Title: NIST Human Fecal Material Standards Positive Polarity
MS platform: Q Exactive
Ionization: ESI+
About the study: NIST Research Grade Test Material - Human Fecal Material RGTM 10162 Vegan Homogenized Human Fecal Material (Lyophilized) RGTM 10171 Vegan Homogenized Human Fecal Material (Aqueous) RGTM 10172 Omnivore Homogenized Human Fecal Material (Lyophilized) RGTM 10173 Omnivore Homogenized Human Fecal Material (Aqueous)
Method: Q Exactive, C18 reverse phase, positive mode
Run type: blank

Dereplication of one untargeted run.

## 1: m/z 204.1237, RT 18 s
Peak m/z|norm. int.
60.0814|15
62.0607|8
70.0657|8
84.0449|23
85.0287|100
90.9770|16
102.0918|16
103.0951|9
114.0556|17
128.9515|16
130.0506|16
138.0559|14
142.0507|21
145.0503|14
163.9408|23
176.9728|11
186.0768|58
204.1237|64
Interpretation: Ion formula C9H18NO4+; adduct and structure open.

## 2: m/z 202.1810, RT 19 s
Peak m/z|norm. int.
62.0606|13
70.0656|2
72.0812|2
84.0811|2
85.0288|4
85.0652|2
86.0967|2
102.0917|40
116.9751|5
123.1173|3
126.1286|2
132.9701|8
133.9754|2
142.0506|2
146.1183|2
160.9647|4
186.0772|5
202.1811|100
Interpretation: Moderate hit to 4-Hydroxy-1-(2-hydroxyethyl)-2,2,6,6-tetramethylpiperidine, C1(C)(C)CC(O)CC(C)(C)N1CCO; C11H23NO2 as [M+H]+. The formula is firmer than the structure.

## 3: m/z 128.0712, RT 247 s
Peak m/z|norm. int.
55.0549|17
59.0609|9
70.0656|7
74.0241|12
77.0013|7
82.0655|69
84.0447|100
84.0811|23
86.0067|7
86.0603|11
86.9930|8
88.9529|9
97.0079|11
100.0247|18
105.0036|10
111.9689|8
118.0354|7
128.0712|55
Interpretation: Ion formula C6H10NO2+; adduct and structure open. Likely class: Carboxylic acids and derivatives.
